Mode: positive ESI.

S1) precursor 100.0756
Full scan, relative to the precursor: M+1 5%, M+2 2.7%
- 58.066: 15 (C3H8N+ (loss of C2H2O))
- 61.040: 48
- 70.065: 6 (C4H8N+ (loss of CH2O))
- 72.044: 33 (C3H6NO+ (loss of C2H4))
- 74.097: 8
- 86.061: 5 (C4H8NO+ (loss of CH2))
- 87.068: 100
ID: Ion formula C5H10NO+; adduct and structure open. It comes off at 0.1 min. CE 53.

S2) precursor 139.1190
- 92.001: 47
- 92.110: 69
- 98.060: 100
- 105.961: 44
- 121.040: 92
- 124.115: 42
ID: No confident match or formula. It comes off at 0.3 min. CE 53.

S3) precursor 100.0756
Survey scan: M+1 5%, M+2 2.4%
- 58.066: 10 (C3H8N+ (loss of C2H2O))
- 61.040: 49
- 72.044: 32 (C3H6NO+ (loss of C2H4))
- 74.097: 8
- 87.068: 100
ID: Ion formula C5H10NO+; adduct and structure open. It comes off at 0.5 min. CE 53.

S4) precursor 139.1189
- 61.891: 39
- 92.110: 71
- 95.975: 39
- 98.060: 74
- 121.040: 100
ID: Not annotated. It comes off at 0.7 min. CE 53.

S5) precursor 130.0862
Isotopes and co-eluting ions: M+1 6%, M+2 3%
- 57.070: 11 (C4H9+ (loss of C2H3NO2))
- 70.029: 3
- 71.013: 74 (C3H3O2+ (loss of C3H9N))
- 74.096: 7 (C4H12N+ (loss of C2O2))
- 85.040: 9
- 88.039: 100 (C3H6NO2+ (loss of C3H6))
ID: Likely formula C6H11NO2 ([M+H]+, ion C6H12NO2+). It comes off at 0.8 min. CE 53.
Ranked candidates for C6H11NO2 [M+H]+: 9% CC(C)NC(=O)C=CO (in silico); 3% 3-propoxyprop-2-enamide, CCCOC=CC(N)=O; 3% 3-hydroxy-N-propylprop-2-enamide, CCCNC(=O)C=CO; 85% something else

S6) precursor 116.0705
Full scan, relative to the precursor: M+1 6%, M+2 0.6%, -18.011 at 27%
- 70.029: 4
- 70.065: 27 (C4H8N+ (loss of CH2O2))
- 71.013: 93 (C3H3O2+ (loss of C2H7N))
- 74.092: 3
- 88.039: 100 (C3H6NO2+ (loss of C2H4))
- 92.002: 4
- 116.071: 14 (C5H10NO2+ precursor)
ID: Likely formula C5H9NO2 ([M+H]+, ion C5H10NO2+). It comes off at 0.8 min. CE 53.

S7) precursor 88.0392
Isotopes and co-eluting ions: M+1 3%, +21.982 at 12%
- 54.067: 3
- 70.065: 17
- 71.013: 100 (C3H3O2+ (loss of NH3))
- 88.039: 21 (C3H6NO2+ precursor)
ID: Ion formula C3H6NO2+; adduct and structure open. It comes off at 0.8 min. CE 53.

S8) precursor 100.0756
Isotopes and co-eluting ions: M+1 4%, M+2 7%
- 58.065: 6 (C3H8N+ (loss of C2H2O))
- 61.040: 32
- 72.045: 41 (C3H6NO+ (loss of C2H4))
- 87.068: 100
- 92.004: 24
ID: Ion formula C5H10NO+; adduct and structure open. It comes off at 0.9 min. CE 53.
Ranked candidates: 27% Butyl isocyanate, CCCCN=C=O as [M+H]+; 15% acetyl-ethyl-methylideneazanium, C=[N+](CC)C(C)=O as [M]+; 3% C#[N+]OCCCC as [M]+ (in silico); 55% something else

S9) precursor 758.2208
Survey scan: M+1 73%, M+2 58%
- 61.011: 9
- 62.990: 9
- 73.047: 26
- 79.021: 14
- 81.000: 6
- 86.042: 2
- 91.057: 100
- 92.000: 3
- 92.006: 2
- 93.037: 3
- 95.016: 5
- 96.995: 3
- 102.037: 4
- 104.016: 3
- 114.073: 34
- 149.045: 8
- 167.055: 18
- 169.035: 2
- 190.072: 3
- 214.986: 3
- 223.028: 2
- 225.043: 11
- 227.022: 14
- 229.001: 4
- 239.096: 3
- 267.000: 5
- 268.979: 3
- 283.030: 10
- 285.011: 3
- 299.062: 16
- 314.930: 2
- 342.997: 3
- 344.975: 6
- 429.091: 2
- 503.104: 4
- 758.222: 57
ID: Unknown. It comes off at 0.9 min. CE 53.

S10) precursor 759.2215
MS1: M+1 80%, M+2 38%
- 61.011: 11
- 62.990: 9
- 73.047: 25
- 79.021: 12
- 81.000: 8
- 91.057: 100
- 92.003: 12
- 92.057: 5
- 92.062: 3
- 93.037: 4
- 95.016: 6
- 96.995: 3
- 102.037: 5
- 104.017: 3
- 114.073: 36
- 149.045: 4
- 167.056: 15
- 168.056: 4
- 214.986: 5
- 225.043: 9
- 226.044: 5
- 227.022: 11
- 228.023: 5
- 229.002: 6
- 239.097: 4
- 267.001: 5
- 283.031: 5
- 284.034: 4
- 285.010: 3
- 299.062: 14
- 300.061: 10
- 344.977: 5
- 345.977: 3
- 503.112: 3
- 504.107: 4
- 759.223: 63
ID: Unassigned. It comes off at 0.9 min. CE 53.

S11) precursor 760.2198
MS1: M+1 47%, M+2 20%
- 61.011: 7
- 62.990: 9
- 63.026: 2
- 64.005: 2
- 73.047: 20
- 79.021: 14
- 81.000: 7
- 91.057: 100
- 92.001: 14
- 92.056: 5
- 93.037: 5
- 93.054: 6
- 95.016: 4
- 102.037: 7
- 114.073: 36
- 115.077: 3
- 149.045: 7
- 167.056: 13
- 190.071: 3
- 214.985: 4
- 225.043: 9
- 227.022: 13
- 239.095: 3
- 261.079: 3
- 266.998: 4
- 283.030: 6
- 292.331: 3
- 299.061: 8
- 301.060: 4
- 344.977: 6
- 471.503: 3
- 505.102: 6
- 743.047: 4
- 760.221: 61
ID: Unassigned. It comes off at 0.9 min. CE 53.

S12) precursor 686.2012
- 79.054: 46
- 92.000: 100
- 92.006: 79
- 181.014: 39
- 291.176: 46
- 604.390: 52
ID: No annotation. It comes off at 0.9 min. CE 53.

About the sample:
Organism or sample type: Mus musculus
Instrument: Thermo Q Exactive Orbitrap
Study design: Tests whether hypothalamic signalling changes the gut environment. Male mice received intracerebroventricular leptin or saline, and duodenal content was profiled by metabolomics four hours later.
Material: duodenum intestinal content
Treatment: intracerebroventricular leptin
Dose: 3 µg per mouse
Time: 4 h after injection
Sample metadata: chromatography: HILIC; Merck SeQuant ZIC-HILIC (150 x 2.1 mm, 5 µm)
Study: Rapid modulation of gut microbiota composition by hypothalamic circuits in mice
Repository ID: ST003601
